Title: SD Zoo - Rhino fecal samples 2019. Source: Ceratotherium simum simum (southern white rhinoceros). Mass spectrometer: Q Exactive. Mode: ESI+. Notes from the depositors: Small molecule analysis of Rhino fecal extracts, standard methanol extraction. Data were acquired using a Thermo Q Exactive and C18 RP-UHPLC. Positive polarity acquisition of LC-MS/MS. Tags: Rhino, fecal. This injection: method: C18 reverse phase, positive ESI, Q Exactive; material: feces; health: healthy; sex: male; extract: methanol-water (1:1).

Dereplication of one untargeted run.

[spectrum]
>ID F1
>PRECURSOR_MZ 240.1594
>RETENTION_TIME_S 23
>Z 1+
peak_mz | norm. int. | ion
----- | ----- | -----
240.160 | 100.0 | C13H22NO3+ (precursor)
223.108 | 1.0 | 
222.149 | 3.4 | C13H20NO2+ (loss of H2O)
222.114 | 1.6 | 
222.075 | 1.3 | 
204.138 | 0.9 | 
196.097 | 1.7 | C10H14NO3+ (loss of C3H8)
194.081 | 6.8 | 
190.962 | 0.9 | 
172.951 | 1.3 | 
164.071 | 2.9 | 
152.070 | 1.2 | 
150.055 | 3.3 | 
149.061 | 0.8 | 
141.038 | 1.8 | 
140.070 | 1.5 | 
140.034 | 37.6 | C6H6NO3+
124.076 | 1.0 | 
123.068 | 1.4 | 
121.065 | 1.8 | C8H9O+
112.039 | 2.0 | C5H6NO2+
101.060 | 9.5 | C5H9O2+
83.049 | 2.3 | C5H7O+
70.065 | 3.0 | C4H8N+
55.055 | 4.2 | C4H7+
Assignment: Tentative composition C13H22NO3+. Confidence 0.86.

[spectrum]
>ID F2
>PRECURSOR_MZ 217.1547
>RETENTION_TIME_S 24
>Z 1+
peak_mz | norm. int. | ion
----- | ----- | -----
217.155 | 21.4 | C10H21N2O3+ (precursor)
201.131 | 3.6 | 
200.128 | 100.0 | C10H18NO3+ (loss of NH3)
125.071 | 2.9 | 
118.086 | 11.7 | C5H12NO2+ (loss of C5H9NO)
101.060 | 16.9 | C5H9O2+
100.076 | 22.2 | C5H10NO+
82.065 | 4.2 | C5H8N+
55.055 | 2.1 | 
Assignment: C10H21N2O3+; most likely C10H20N2O3 as [M+H]+. No structure assigned. Confidence 0.95.
Possible structures for C10H20N2O3 [M+H]+ (probability): 0.26 5-(5-aminopentanoylamino)pentanoic acid, NCCCCC(=O)NCCCCC(=O)O; 0.04 2-(5-aminopentanoylamino)-3-methylbutanoic acid, CC(C)C(NC(=O)CCCCN)C(=O)O; 0.70 not listed

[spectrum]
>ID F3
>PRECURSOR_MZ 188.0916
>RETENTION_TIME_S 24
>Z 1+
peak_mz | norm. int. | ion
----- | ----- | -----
188.092 | 39.6 | C8H14NO4+ (precursor)
171.084 | 8.0 | 
170.118 | 19.1 | 
170.081 | 100.0 | C8H12NO3+ (loss of H2O)
160.076 | 9.4 | 
152.071 | 5.9 | C8H10NO2+ (loss of 2 H2O)
142.123 | 24.5 | 
142.086 | 64.5 | C7H12NO2+ (loss of CH2O2)
142.050 | 4.8 | C6H8NO3+ (loss of C2H6O)
130.087 | 3.8 | 
128.107 | 10.2 | 
128.071 | 42.7 | C6H10NO2+ (loss of C2H4O2)
124.112 | 3.6 | 
124.076 | 27.9 | C7H10NO+ (loss of CH2O2 + H2O)
119.122 | 3.1 | 
116.070 | 4.7 | C5H10NO2+ (loss of C3H4O2)
114.055 | 7.6 | C5H8NO2+ (loss of C3H6O2)
110.060 | 6.0 | C6H8NO+ (loss of C2H6O3)
107.073 | 37.5 | C7H9N+•
106.065 | 3.5 | 
96.081 | 12.8 | C6H10N+ (loss of C2H4O4)
86.096 | 10.6 | C5H12N+
84.081 | 7.5 | C5H10N+
84.045 | 62.7 | C4H6NO+
82.065 | 5.8 | C5H8N+
70.065 | 3.1 | 
56.965 | 3.7 | 
56.050 | 4.2 | C3H6N+
Assignment: C8H14NO4+; most likely C8H13NO4 as [M+H]+. No structure assigned. Confidence 0.78.

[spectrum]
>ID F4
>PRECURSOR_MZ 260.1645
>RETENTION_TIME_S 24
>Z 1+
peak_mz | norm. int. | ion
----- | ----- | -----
260.165 | 100.0 | C16H22NO2+ (precursor)
225.127 | 2.2 | C16H17O+ (loss of H2O + NH3)
217.122 | 0.8 | C14H17O2+ (loss of C2H5N)
213.127 | 0.6 | C15H17O+ (loss of CH5NO)
200.115 | 1.0 | 
199.112 | 13.3 | C14H15O+ (loss of C2H7NO)
198.099 | 0.7 | 
197.096 | 10.6 | C14H13O+ (loss of C2H9NO)
183.080 | 1.1 | C13H11O+ (loss of C3H11NO)
179.085 | 0.5 | 
157.065 | 5.1 | C11H9O+
145.065 | 0.8 | C10H9O+
133.065 | 0.6 | C9H9O+
Assignment: The ion is C16H22NO2+. Class: Morphinans. Confidence 1.00.

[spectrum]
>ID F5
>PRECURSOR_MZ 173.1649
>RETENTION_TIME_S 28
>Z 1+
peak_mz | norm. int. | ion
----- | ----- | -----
173.165 | 45.7 | C9H21N2O+ (precursor)
157.142 | 2.1 | 
156.138 | 41.7 | C9H18NO+ (loss of NH3)
154.942 | 2.7 | 
150.014 | 3.1 | 
103.123 | 8.1 | C5H15N2+ (loss of C4H6O)
100.076 | 9.2 | C5H10NO+ (loss of C4H11N)
88.076 | 2.4 | 
87.100 | 2.2 | 
86.097 | 100.0 | C5H12N+ (loss of C4H9NO)
71.049 | 8.7 | C4H7O+
69.070 | 2.7 | 
Assignment: C9H21N2O+; most likely C9H20N2O as [M+H]+. No structure assigned. Class: Carboximidic acids and derivatives. Confidence 0.99.
Possible structures for C9H20N2O [M+H]+ (probability): 0.11 N-(5-aminopentyl)butanamide, CCCC(=O)NCCCCCN (in silico); 0.05 N-(5-aminopentyl)-2-methylpropanamide, CC(C)C(=O)NCCCCCN; 0.84 not listed

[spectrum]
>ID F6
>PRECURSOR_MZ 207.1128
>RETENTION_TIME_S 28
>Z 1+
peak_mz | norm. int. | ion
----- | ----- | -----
207.113 | 100.0 | C11H15N2O2+ (precursor)
163.087 | 10.2 | C9H11N2O+ (loss of C2H4O)
149.059 | 2.0 | C9H9O2+ (loss of C2H6N2)
133.065 | 2.3 | C9H9O+ (loss of C2H6N2O)
Assignment: C11H15N2O2+; most likely C11H14N2O2 as [M+H]+. No structure assigned. Confidence 0.90.

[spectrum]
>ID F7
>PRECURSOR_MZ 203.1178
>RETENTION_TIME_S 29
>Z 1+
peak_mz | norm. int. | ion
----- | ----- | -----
187.096 | 5.2 | 
186.091 | 100.0 | C12H12NO+ (loss of NH3)
186.058 | 8.3 | 
184.132 | 7.9 | 
174.092 | 62.5 | C11H12NO+ (loss of CH3N)
171.068 | 6.4 | 
160.076 | 41.9 | C10H10NO+ (loss of C2H5N)
146.081 | 6.5 | 
100.111 | 5.0 | 
86.097 | 7.0 | 
56.965 | 5.4 | 
53.908 | 4.6 | 
Assignment: C12H15N2O+; most likely C12H14N2O as [M+H]+. No structure assigned. Confidence 0.99.
Possible structures for C12H14N2O [M+H]+ (probability): 0.35 Tetrahydroharmol, CC1NCCc2c1[nH]c1cc(O)ccc21; 0.09 1-methyl-2,3,4,9-tetrahydro-1H-pyrido[3,4-b]indol-6-ol, CC1NCCc2c1[nH]c1ccc(O)cc21; 0.08 1,2,3,4,5,6-hexahydroazepino[4,5-b]indol-8-ol, Oc1ccc2c3c([nH]c2c1)CCNCC3; 0.05 1-methyl-2,3,4,9-tetrahydro-1H-pyrido[3,4-b]indol-5-ol, CC1NCCc2c1[nH]c1cccc(O)c21; 0.43 not listed

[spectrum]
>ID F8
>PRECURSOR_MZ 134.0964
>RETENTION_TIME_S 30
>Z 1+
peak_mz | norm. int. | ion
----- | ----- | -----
134.096 | 100.0 | C9H12N+ (precursor)
120.077 | 1.2 | 
119.073 | 22.7 | C8H9N+•
117.070 | 1.6 | C9H9+ (loss of NH3)
115.965 | 2.2 | 
107.086 | 3.0 | C8H11+ (loss of HCN)
107.049 | 4.9 | 
106.073 | 1.4 | 
106.065 | 1.7 | C7H8N+ (loss of C2H4)
105.070 | 10.6 | C8H9+ (loss of CH3N)
95.049 | 2.1 | 
93.070 | 3.1 | C7H9+ (loss of C2H3N)
92.949 | 1.2 | 
92.900 | 2.6 | 
91.054 | 3.5 | C7H7+ (loss of C2H5N)
85.982 | 1.3 | 
79.055 | 6.3 | C6H7+ (loss of C3H5N)
75.936 | 1.1 | 
Assignment: The ion is C9H12N+. Confidence 1.00.
Possible structures (probability): 0.08 Halostachine, CNCC(O)c1ccccc1 as [M+H-H2O]+; 0.06 2-methyl-1H-azonine, Cc1ccccccc[nH]1 as [M+H]+; 0.04 3-methyl-1H-azonine, Cc1cccccc[nH]c1 as [M+H]+; 0.82 not listed

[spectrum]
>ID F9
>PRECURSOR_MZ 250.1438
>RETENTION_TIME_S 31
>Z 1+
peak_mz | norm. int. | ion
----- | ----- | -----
250.144 | 100.0 | C14H20NO3+ (precursor)
232.154 | 5.3 | 
150.092 | 43.1 | C9H12NO+
120.081 | 4.9 | C8H10N+
101.060 | 12.0 | C5H9O2+
55.055 | 7.1 | C4H7+
Assignment: The ion is C14H20NO3+. Confidence 1.00.

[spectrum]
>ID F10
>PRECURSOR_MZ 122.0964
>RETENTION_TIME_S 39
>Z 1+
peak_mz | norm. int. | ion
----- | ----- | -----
122.097 | 14.0 | C8H12N+ (precursor)
116.966 | 5.0 | 
106.073 | 5.3 | 
105.070 | 100.0 | C8H9+ (loss of NH3)
104.009 | 2.9 | 
99.003 | 8.4 | 
97.008 | 33.0 | 
95.086 | 2.6 | 
95.049 | 11.8 | 
90.948 | 5.3 | 
81.070 | 2.3 | 
79.054 | 3.8 | 
78.997 | 5.6 | 
72.937 | 10.0 | 
68.998 | 2.3 | 
67.055 | 12.6 | C5H7+ (loss of C3H5N)
65.039 | 2.1 | 
60.987 | 2.1 | 
Assignment: The ion is C8H12N+. Class: Benzene and substituted derivatives. Confidence 1.00.

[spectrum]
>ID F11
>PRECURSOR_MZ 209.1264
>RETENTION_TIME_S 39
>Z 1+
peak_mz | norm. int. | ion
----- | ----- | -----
209.126 | 100.0 | C9H18N2NaO2+ (precursor)
203.939 | 10.0 | 
186.965 | 6.0 | 
163.039 | 6.8 | 
149.059 | 4.3 | 
122.096 | 7.5 | C8H12N+ (loss of CH6NNaO2)
116.107 | 25.0 | C6H14NO+ from *CCCCNC(C)=O
108.081 | 11.8 | C7H10N+
101.060 | 5.1 | C5H9O2+
58.066 | 9.7 | C3H8N+
Assignment: C9H18N2O2, seen as [M+Na]+; assigned to N-(5-acetamidopentyl)acetamide, CC(=O)NCCCCCNC(C)=O. Class: Carboxylic acids and derivatives. Another ion of the same compound would help confirm this. Confidence 0.93.

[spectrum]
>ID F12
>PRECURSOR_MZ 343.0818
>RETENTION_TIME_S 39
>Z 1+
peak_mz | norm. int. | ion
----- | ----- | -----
343.082 | 8.4 | C18H15O7+ (precursor)
326.072 | 8.5 | 
325.070 | 93.8 | C18H13O6+ (loss of H2O)
307.061 | 39.8 | C18H11O5+ (loss of 2 H2O)
299.091 | 6.0 | C17H15O5+ (loss of CO2)
297.107 | 7.0 | 
297.076 | 83.0 | C17H13O5+ (loss of CH2O2)
281.081 | 15.1 | C17H13O4+ (loss of CH2O3)
279.065 | 100.0 | C17H11O4+ (loss of CH2O2 + H2O)
269.081 | 21.3 | C16H13O4+ (loss of C2H2O3)
263.069 | 6.5 | 
251.071 | 20.3 | C16H11O3+ (loss of C2H4O4)
219.816 | 5.0 | 
215.169 | 5.0 | 
161.060 | 6.8 | C10H9O2+
137.023 | 7.2 | C7H5O3+
123.044 | 19.5 | C7H7O2+
91.934 | 4.6 | 
55.896 | 5.1 | 
Assignment: The ion is C18H15O7+. Confidence 1.00.
